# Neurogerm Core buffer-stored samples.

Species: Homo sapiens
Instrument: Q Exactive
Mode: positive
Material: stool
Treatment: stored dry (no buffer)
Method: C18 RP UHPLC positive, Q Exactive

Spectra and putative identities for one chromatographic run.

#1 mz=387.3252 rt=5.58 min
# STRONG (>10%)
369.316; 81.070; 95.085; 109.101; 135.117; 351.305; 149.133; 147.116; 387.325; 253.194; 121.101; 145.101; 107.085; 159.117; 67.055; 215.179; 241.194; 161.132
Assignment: The ion is C26H43O2+. (p = 0.99).
Assigned peaks: m/z 67.055 C5H7+; m/z 81.070 C6H9+; m/z 95.085 C7H11+; m/z 107.085 C8H11+; m/z 109.101 C8H13+; m/z 121.101 C9H13+; m/z 135.117 C10H15+; m/z 145.101 C11H13+; m/z 147.116 C11H15+; m/z 149.133 C11H17+; m/z 159.117 C12H15+; m/z 161.132 C12H17+; m/z 215.179 C16H23+; m/z 241.194 C18H25+; m/z 351.305 C26H39+ loss of 2 H2O; m/z 369.316 C26H41O+ loss of H2O; m/z 387.325 C26H43O2+ (precursor)

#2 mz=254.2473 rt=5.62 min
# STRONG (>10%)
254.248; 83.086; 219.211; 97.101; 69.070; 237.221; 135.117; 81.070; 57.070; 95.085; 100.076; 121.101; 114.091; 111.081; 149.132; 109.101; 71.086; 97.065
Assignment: The ion is C16H32NO+. Class: Fatty Acyls. (p = 1.00).
Assigned peaks: m/z 57.070 C4H9+; m/z 69.070 C5H9+; m/z 71.086 C5H11+; m/z 81.070 C6H9+; m/z 83.086 C6H11+; m/z 95.085 C7H11+; m/z 97.065 C6H9O+; m/z 97.101 C7H13+; m/z 100.076 C5H10NO+; m/z 109.101 C8H13+; m/z 111.081 C7H11O+; m/z 114.091 C6H12NO+; m/z 121.101 C9H13+; m/z 135.117 C10H15+; m/z 219.211 C16H27+ loss of H2O + NH3; m/z 237.221 C16H29O+ loss of NH3; m/z 254.248 C16H32NO+ (precursor)

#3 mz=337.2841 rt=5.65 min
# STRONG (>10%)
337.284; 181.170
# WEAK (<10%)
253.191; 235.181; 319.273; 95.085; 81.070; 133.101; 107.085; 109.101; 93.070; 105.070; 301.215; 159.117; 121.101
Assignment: The ion is C20H37N2O2+. (p = 0.97).
Assigned peaks: m/z 81.070 C6H9+; m/z 93.070 C7H9+; m/z 95.085 C7H11+; m/z 105.070 C8H9+; m/z 107.085 C8H11+; m/z 109.101 C8H13+; m/z 121.101 C9H13+; m/z 133.101 C10H13+; m/z 159.117 C12H15+; m/z 181.170 C11H21N2+; m/z 235.181 C14H23N2O+; m/z 253.191 C14H25N2O2+ loss of C6H12; m/z 319.273 C20H35N2O+ loss of H2O; m/z 337.284 C20H37N2O2+ (precursor)

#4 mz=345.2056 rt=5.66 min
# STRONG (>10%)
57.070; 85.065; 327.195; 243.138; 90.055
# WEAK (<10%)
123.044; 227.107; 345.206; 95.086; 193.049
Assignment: The ion is C21H29O4+. (p = 1.00).
Assigned peaks: m/z 57.070 C4H9+; m/z 85.065 C5H9O+; m/z 95.086 C7H11+; m/z 123.044 C7H7O2+; m/z 193.049 C10H9O4+; m/z 227.107 C15H15O2+; m/z 243.138 C16H19O2+; m/z 327.195 C21H27O3+ loss of H2O; m/z 345.206 C21H29O4+ (precursor)

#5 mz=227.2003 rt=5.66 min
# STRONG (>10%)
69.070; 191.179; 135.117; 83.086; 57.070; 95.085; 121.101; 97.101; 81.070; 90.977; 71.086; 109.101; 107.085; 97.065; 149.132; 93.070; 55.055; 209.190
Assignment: The ion is C14H27O2+. (p = 1.00).
Assigned peaks: m/z 55.055 C4H7+; m/z 57.070 C4H9+; m/z 69.070 C5H9+; m/z 71.086 C5H11+; m/z 81.070 C6H9+; m/z 83.086 C6H11+; m/z 93.070 C7H9+; m/z 95.085 C7H11+; m/z 97.065 C6H9O+; m/z 97.101 C7H13+; m/z 107.085 C8H11+; m/z 109.101 C8H13+; m/z 121.101 C9H13+; m/z 149.132 C11H17+ loss of C3H10O2; m/z 191.179 C14H23+ loss of 2 H2O; m/z 209.190 C14H25O+ loss of H2O

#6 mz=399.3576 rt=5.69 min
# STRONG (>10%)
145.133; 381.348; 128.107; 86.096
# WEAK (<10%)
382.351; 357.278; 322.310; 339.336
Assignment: Likely formula C23H46N2O3 ([M+H]+, ion C23H47N2O3+). (p = 0.99).
Assigned peaks: m/z 86.096 C5H12N+; m/z 128.107 C7H14NO+; m/z 145.133 C7H17N2O+; m/z 322.310 C21H40NO+ loss of C2H7NO2; m/z 339.336 C21H43N2O+ loss of C2H4O2; m/z 381.348 C23H45N2O2+ loss of H2O

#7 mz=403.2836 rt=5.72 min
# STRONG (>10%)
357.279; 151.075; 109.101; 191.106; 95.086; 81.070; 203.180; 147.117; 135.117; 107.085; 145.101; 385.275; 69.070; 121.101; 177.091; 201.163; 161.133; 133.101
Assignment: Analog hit: ChenoDeoxyCholic acid | CC(CCC(=O)O)C1CCC2C3C(O)CC4CC(O)CCC4(C)C3CCC12C | [M+H-H2O]+ | delta +27.9949 | +CO. That gives C25H39O4+. The link is tentative.
Assigned peaks: m/z 69.070 C5H9+; m/z 81.070 C6H9+; m/z 95.086 C7H11+; m/z 107.085 C8H11+; m/z 109.101 C8H13+; m/z 121.101 C9H13+; m/z 133.101 C10H13+; m/z 135.117 C10H15+; m/z 145.101 C11H13+; m/z 147.117 C11H15+; m/z 161.133 C12H17+; m/z 191.106 C12H15O2+; m/z 201.163 C15H21+; m/z 203.180 C15H23+; m/z 357.279 C24H37O2+ loss of CH2O2; m/z 385.275 C25H37O3+ loss of H2O

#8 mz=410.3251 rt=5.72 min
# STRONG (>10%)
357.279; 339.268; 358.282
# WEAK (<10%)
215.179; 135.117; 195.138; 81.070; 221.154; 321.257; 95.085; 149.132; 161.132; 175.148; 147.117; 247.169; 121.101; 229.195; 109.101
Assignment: ChenoDeoxyCholic acid, CC(CCC(=O)O)C1CCC2C3C(O)CC4CC(O)CCC4(C)C3CCC12C or a close isomer (C24H40O4, [M+NH4]+). (p = 0.91).
Possible structures for C24H40O4 [M+NH4]+ (probability): Deoxycholic acid, CC(CCC(=O)O)C1CCC2C3CCC4CC(O)CCC4(C)C3CC(O)C12C 0.30; ChenoDeoxyCholic acid, CC(CCC(=O)O)C1CCC2C3C(O)CC4CC(O)CCC4(C)C3CCC12C 0.11; Hyodeoxycholic acid, CC(CCC(=O)O)C1CCC2C3CC(O)C4CC(O)CCC4(C)C3CCC12C 0.09; 11beta,12beta-Dihydroxy-5beta-cholan-24-oic Acid, CC(CCC(=O)O)C1CCC2C3CCC4CCCCC4(C)C3C(O)C(O)C12C 0.05; CC(CCC(=O)O)C1CCC2C3CCC4CC(O)CCC4(C)C3C(O)CC12C 0.05; other 0.40
Assigned peaks: m/z 81.070 C6H9+; m/z 95.085 C7H11+; m/z 109.101 C8H13+; m/z 121.101 C9H13+; m/z 135.117 C10H15+; m/z 147.117 C11H15+; m/z 149.132 C11H17+; m/z 161.132 C12H17+; m/z 175.148 C13H19+; m/z 195.138 C12H19O2+; m/z 215.179 C16H23+; m/z 221.154 C14H21O2+; m/z 321.257 C24H33+ loss of H11NO4; m/z 339.268 C24H35O+ loss of H9NO3; m/z 357.279 C24H37O2+ loss of 2 H2O + NH3

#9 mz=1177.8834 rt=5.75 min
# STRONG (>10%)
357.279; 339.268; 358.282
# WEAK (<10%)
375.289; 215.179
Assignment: No confident match or formula.

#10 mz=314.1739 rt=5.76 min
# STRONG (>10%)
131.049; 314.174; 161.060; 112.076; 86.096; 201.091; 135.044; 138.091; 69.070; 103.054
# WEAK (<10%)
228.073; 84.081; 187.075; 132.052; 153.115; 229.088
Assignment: The ion is C19H24NO3+. Class: Benzodioxoles. (p = 1.00).
Assigned peaks: m/z 69.070 C5H9+; m/z 84.081 C5H10N+; m/z 86.096 C5H12N+; m/z 103.054 C8H7+; m/z 112.076 C6H10NO+; m/z 131.049 C9H7O+; m/z 135.044 C8H7O2+; m/z 138.091 C8H12NO+; m/z 161.060 C10H9O2+; m/z 187.075 C12H11O2+; m/z 201.091 C13H13O2+; m/z 314.174 C19H24NO3+ (precursor)

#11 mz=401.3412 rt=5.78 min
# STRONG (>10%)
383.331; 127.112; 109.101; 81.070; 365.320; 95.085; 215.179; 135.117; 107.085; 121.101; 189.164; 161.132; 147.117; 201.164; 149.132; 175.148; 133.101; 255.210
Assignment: The ion is C27H45O2+. Class: Steroids and steroid derivatives. (p = 1.00).
Assigned peaks: m/z 81.070 C6H9+; m/z 95.085 C7H11+; m/z 107.085 C8H11+; m/z 109.101 C8H13+; m/z 121.101 C9H13+; m/z 127.112 C8H15O+; m/z 133.101 C10H13+; m/z 135.117 C10H15+; m/z 147.117 C11H15+; m/z 149.132 C11H17+; m/z 161.132 C12H17+; m/z 175.148 C13H19+; m/z 189.164 C14H21+; m/z 201.164 C15H21+; m/z 215.179 C16H23+; m/z 255.210 C19H27+; m/z 365.320 C27H41+ loss of 2 H2O; m/z 383.331 C27H43O+ loss of H2O

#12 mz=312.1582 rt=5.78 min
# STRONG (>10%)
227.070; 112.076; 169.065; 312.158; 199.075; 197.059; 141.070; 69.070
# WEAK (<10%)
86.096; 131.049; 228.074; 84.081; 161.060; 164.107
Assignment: The ion is C19H22NO3+. (p = 1.00).
Assigned peaks: m/z 69.070 C5H9+; m/z 84.081 C5H10N+; m/z 86.096 C5H12N+; m/z 112.076 C6H10NO+; m/z 131.049 C9H7O+; m/z 141.070 C11H9+; m/z 161.060 C10H9O2+; m/z 164.107 C10H14NO+; m/z 169.065 C12H9O+; m/z 197.059 C13H9O2+; m/z 199.075 C13H11O2+; m/z 227.070 C14H11O3+ loss of C5H11N; m/z 312.158 C19H22NO3+ (precursor)

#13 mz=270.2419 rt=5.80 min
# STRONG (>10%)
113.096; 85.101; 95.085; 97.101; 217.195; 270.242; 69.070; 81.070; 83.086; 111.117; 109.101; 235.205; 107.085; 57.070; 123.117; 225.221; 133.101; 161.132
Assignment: The ion is C16H32NO2+. (p = 0.99).
Assigned peaks: m/z 57.070 C4H9+; m/z 69.070 C5H9+; m/z 81.070 C6H9+; m/z 83.086 C6H11+; m/z 85.101 C6H13+; m/z 95.085 C7H11+; m/z 97.101 C7H13+; m/z 107.085 C8H11+; m/z 109.101 C8H13+; m/z 111.117 C8H15+; m/z 113.096 C7H13O+; m/z 123.117 C9H15+; m/z 133.101 C10H13+; m/z 217.195 C16H25+ loss of 2 H2O + NH3; m/z 225.221 C15H29O+ loss of CH3NO; m/z 235.205 C16H27O+ loss of H2O + NH3; m/z 270.242 C16H32NO2+ (precursor)

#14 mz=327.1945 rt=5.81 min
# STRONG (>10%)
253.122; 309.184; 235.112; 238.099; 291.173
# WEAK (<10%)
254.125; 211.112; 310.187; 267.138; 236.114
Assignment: The ion is C21H27O3+. (p = 0.98).
Assigned peaks: m/z 211.112 C15H15O+; m/z 238.099 C16H14O2+•; m/z 253.122 C17H17O2+ loss of C4H10O; m/z 267.138 C18H19O2+ loss of C3H8O; m/z 291.173 C21H23O+ loss of 2 H2O; m/z 309.184 C21H25O2+ loss of H2O

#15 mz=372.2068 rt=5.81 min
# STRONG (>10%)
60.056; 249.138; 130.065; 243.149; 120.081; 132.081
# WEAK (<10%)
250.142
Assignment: Ion C24H26N3O+; neutral C24H25N3O, RDBE 14; structure open.
Assigned peaks: m/z 120.081 C8H10N+; m/z 130.065 C9H8N+; m/z 132.081 C9H10N+; m/z 243.149 C15H19N2O+; m/z 249.138 C17H17N2+

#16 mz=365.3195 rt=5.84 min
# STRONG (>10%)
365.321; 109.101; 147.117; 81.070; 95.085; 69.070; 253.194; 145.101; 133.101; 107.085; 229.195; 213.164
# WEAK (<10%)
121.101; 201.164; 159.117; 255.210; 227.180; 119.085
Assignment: The ion is C27H41+. (p = 0.99).
Assigned peaks: m/z 69.070 C5H9+; m/z 81.070 C6H9+; m/z 95.085 C7H11+; m/z 107.085 C8H11+; m/z 109.101 C8H13+; m/z 119.085 C9H11+; m/z 121.101 C9H13+; m/z 133.101 C10H13+; m/z 145.101 C11H13+; m/z 147.117 C11H15+; m/z 159.117 C12H15+; m/z 201.164 C15H21+; m/z 213.164 C16H21+; m/z 227.180 C17H23+; m/z 229.195 C17H25+; m/z 253.194 C19H25+; m/z 255.210 C19H27+; m/z 365.321 C27H41+ (precursor)

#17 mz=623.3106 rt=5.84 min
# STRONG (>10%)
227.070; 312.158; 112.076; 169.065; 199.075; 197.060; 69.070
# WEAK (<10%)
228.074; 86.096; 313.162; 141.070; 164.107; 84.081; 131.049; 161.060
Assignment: The ion is C38H43N2O6+. (p = 0.99).
Assigned peaks: m/z 69.070 C5H9+; m/z 84.081 C5H10N+; m/z 86.096 C5H12N+; m/z 112.076 C6H10NO+; m/z 131.049 C9H7O+; m/z 141.070 C11H9+; m/z 161.060 C10H9O2+; m/z 164.107 C10H14NO+; m/z 169.065 C12H9O+; m/z 197.060 C13H9O2+; m/z 199.075 C13H11O2+; m/z 227.070 C14H11O3+; m/z 312.158 C19H22NO3+

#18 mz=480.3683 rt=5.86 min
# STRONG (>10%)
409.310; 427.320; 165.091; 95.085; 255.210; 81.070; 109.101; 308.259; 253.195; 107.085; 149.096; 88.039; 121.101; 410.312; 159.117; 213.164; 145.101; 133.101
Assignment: The ion is C28H50NO5+. (p = 0.99).
Assigned peaks: m/z 81.070 C6H9+; m/z 95.085 C7H11+; m/z 107.085 C8H11+; m/z 109.101 C8H13+; m/z 121.101 C9H13+; m/z 133.101 C10H13+; m/z 145.101 C11H13+; m/z 149.096 C10H13O+; m/z 159.117 C12H15+; m/z 165.091 C10H13O2+; m/z 213.164 C16H21+; m/z 253.195 C19H25+; m/z 255.210 C19H27+; m/z 308.259 C19H34NO2+; m/z 409.310 C28H41O2+ loss of H9NO3; m/z 427.320 C28H43O3+ loss of 2 H2O + NH3

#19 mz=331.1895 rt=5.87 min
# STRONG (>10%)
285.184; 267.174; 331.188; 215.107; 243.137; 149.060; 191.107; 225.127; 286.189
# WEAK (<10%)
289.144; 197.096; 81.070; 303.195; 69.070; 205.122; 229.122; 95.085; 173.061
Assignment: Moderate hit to carnosol, CC(C)c1cc2c(c(O)c1O)C13CCCC(C)(C)C1CC2OC3=O; C20H26O4 as [M+H]+. The formula is firmer than the structure.
Assigned peaks: m/z 191.107 C12H15O2+; m/z 197.096 C14H13O+; m/z 205.122 C13H17O2+; m/z 215.107 C14H15O2+; m/z 225.127 C16H17O+; m/z 229.122 C15H17O2+; m/z 243.137 C16H19O2+ loss of C4H8O2; m/z 267.174 C19H23O+ loss of CH2O2 + H2O; m/z 285.184 C19H25O2+ loss of CH2O2; m/z 289.144 C17H21O4+ loss of C3H6; m/z 303.195 C19H27O3+ loss of CO; m/z 331.188 C20H27O4+ (precursor)

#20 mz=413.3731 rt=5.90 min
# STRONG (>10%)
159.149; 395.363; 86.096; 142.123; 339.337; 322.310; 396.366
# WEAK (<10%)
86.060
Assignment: Likely formula C24H48N2O3 ([M+H]+, ion C24H49N2O3+). (p = 0.97).
Assigned peaks: m/z 86.060 C4H8NO+; m/z 86.096 C5H12N+; m/z 142.123 C8H16NO+; m/z 159.149 C8H19N2O+; m/z 322.310 C21H40NO+ loss of C3H9NO2; m/z 339.337 C21H43N2O+ loss of C3H6O2; m/z 395.363 C24H47N2O2+ loss of H2O

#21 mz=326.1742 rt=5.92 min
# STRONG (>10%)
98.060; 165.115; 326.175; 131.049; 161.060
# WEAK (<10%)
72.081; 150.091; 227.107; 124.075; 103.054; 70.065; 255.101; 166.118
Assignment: The ion is C20H24NO3+. Class: Benzodioxoles. (p = 1.00).
Assigned peaks: m/z 70.065 C4H8N+; m/z 72.081 C4H10N+; m/z 98.060 C5H8NO+; m/z 103.054 C8H7+; m/z 124.075 C7H10NO+; m/z 131.049 C9H7O+; m/z 150.091 C9H12NO+; m/z 161.060 C10H9O2+; m/z 165.115 C10H15NO+•; m/z 227.107 C15H15O2+ loss of C5H9NO; m/z 255.101 C16H15O3+ loss of C4H9N; m/z 326.175 C20H24NO3+ (precursor)

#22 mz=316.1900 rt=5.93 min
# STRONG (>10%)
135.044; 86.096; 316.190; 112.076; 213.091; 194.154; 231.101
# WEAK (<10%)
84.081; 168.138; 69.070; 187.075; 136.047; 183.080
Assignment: C19H25NO3, [M+H]+: piperettine or an isomer (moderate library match). O=C(CCCCC=Cc1ccc2c(c1)OCO2)N1CCCCC1.
Assigned peaks: m/z 84.081 C5H10N+; m/z 86.096 C5H12N+; m/z 112.076 C6H10NO+; m/z 135.044 C8H7O2+; m/z 187.075 C12H11O2+; m/z 194.154 C12H20NO+; m/z 213.091 C14H13O2+; m/z 231.101 C14H15O3+ loss of C5H11N; m/z 316.190 C19H26NO3+ (precursor)

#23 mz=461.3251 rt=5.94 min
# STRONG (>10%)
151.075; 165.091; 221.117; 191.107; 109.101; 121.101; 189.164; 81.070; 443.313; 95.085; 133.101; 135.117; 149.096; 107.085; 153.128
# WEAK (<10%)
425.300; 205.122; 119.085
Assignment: The ion is C28H45O5+. (p = 0.98).
Assigned peaks: m/z 81.070 C6H9+; m/z 95.085 C7H11+; m/z 107.085 C8H11+; m/z 109.101 C8H13+; m/z 119.085 C9H11+; m/z 121.101 C9H13+; m/z 133.101 C10H13+; m/z 135.117 C10H15+; m/z 149.096 C10H13O+; m/z 151.075 C9H11O2+; m/z 153.128 C10H17O+; m/z 165.091 C10H13O2+; m/z 189.164 C14H21+; m/z 191.107 C12H15O2+; m/z 205.122 C13H17O2+; m/z 221.117 C13H17O3+; m/z 443.313 C28H43O4+ loss of H2O

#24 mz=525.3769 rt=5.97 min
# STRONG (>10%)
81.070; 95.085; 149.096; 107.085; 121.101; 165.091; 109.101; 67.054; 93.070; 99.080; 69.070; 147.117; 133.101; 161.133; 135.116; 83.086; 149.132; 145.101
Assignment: Tentative composition C30H53O7+. (p = 0.74).
Possible structures for C30H52O7 [M+H]+ (probability): Cubensic acid, CCC(C)CC(C=C(C)C(O)C(C)C=CC(O)C(C)C=CC(O)C(C)C=C(C)C(O)C(C)C(=O)O)CO 0.10; other 0.90
Assigned peaks: m/z 67.054 C5H7+; m/z 69.070 C5H9+; m/z 81.070 C6H9+; m/z 83.086 C6H11+; m/z 93.070 C7H9+; m/z 95.085 C7H11+; m/z 99.080 C6H11O+; m/z 107.085 C8H11+; m/z 109.101 C8H13+; m/z 121.101 C9H13+; m/z 133.101 C10H13+; m/z 135.116 C10H15+; m/z 145.101 C11H13+; m/z 147.117 C11H15+; m/z 149.096 C10H13O+; m/z 149.132 C11H17+; m/z 161.133 C12H17+; m/z 165.091 C10H13O2+

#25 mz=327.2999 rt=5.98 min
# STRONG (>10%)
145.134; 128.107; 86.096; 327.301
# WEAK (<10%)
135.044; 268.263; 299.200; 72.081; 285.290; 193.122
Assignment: Likely formula C19H38N2O2 ([M+H]+, ion C19H39N2O2+). (p = 0.96).
Possible structures for C19H38N2O2 [M+H]+ (probability): CCCCCCCCCCCC(=O)NCCCCCNC(C)=O (in silico) 0.21; other 0.79
Assigned peaks: m/z 72.081 C4H10N+; m/z 86.096 C5H12N+; m/z 128.107 C7H14NO+; m/z 145.134 C7H17N2O+; m/z 268.263 C17H34NO+ loss of C2H5NO; m/z 285.290 C17H37N2O+ loss of C2H2O; m/z 327.301 C19H39N2O2+ (precursor)

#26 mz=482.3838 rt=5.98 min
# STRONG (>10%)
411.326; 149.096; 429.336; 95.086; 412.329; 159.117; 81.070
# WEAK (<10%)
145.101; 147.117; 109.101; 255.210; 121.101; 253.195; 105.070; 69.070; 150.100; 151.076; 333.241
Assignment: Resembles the [M+NH4]+ spectrum of trihydroxycholestanoic acid (CC(CCCC(C)C1CCC2C3C(O)CC4CC(O)CCC4(C)C3CC(O)C12C)C(=O)O, m/z 468.3684); the precursor differs by +CH2. Likely C28H48O5, observed as [M+NH4]+. The link is tentative.
Assigned peaks: m/z 81.070 C6H9+; m/z 95.086 C7H11+; m/z 105.070 C8H9+; m/z 109.101 C8H13+; m/z 121.101 C9H13+; m/z 145.101 C11H13+; m/z 147.117 C11H15+; m/z 159.117 C12H15+; m/z 253.195 C19H25+; m/z 255.210 C19H27+; m/z 411.326 C28H43O2+ loss of H9NO3; m/z 429.336 C28H45O3+ loss of 2 H2O + NH3

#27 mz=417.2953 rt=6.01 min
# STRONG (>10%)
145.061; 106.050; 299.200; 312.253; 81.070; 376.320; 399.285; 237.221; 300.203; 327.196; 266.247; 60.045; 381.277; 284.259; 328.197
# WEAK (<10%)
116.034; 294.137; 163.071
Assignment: Likely formula C21H40N2O6 ([M+H]+, ion C21H41N2O6+). (p = 0.95).
Possible structures for C21H40N2O6 [M+H]+ (probability): CCCCCCCCCCCCCC(O)CC(=O)NCC(=O)NC(CO)C(=O)O (in silico) 0.15; CC(C)CCCCCCCCCCC(O)CC(=O)NCC(=O)NC(CO)C(=O)O (in silico) 0.06; other 0.79
Assigned peaks: m/z 60.045 C2H6NO+; m/z 81.070 C6H9+; m/z 106.050 C3H8NO3+; m/z 116.034 C4H6NO3+; m/z 145.061 C5H9N2O3+; m/z 163.071 C5H11N2O4+; m/z 237.221 C16H29O+; m/z 266.247 C17H32NO+; m/z 284.259 C17H34NO2+; m/z 299.200 C20H27O2+; m/z 312.253 C18H34NO3+; m/z 381.277 C21H37N2O4+ loss of 2 H2O; m/z 399.285 C21H39N2O5+ loss of H2O

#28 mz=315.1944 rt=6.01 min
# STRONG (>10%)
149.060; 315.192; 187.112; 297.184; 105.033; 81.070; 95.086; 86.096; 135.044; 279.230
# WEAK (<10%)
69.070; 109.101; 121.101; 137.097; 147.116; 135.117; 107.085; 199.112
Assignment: Precursor ion composition C20H27O3+; no structure assigned.
Assigned peaks: m/z 69.070 C5H9+; m/z 81.070 C6H9+; m/z 95.086 C7H11+; m/z 105.033 C7H5O+; m/z 107.085 C8H11+; m/z 109.101 C8H13+; m/z 121.101 C9H13+; m/z 135.044 C8H7O2+; m/z 135.117 C10H15+; m/z 137.097 C9H13O+; m/z 147.116 C11H15+; m/z 149.060 C9H9O2+; m/z 187.112 C13H15O+; m/z 199.112 C14H15O+; m/z 297.184 C20H25O2+ loss of H2O; m/z 315.192 C20H27O3+ (precursor)

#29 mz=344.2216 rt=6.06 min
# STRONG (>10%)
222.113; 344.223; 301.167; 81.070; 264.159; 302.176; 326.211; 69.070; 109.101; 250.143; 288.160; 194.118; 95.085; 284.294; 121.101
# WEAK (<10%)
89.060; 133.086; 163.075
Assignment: Likely formula C21H29NO3 ([M+H]+, ion C21H30NO3+). (p = 0.72).
Possible structures for C21H29NO3 [M+H]+ (probability): C=C(C)C1CCC(C)=CC1c1c(O)cc(CCCCC)c(N=O)c1O 0.28; C=C(C)C1CCC(C)=CC1c1c(O)cc(CCC)c(C(=O)NC)c1O 0.05; other 0.67
Assigned peaks: m/z 69.070 C5H9+; m/z 81.070 C6H9+; m/z 95.085 C7H11+; m/z 109.101 C8H13+; m/z 121.101 C9H13+; m/z 163.075 C10H11O2+; m/z 194.118 C11H16NO2+; m/z 222.113 C12H16NO3+; m/z 250.143 C14H20NO3+ loss of C7H10; m/z 264.159 C15H22NO3+ loss of C6H8; m/z 288.160 C17H22NO3+ loss of C4H8; m/z 301.167 C18H23NO3+•; m/z 302.176 C18H24NO3+ loss of C3H6; m/z 326.211 C21H28NO2+ loss of H2O; m/z 344.223 C21H30NO3+ (precursor)
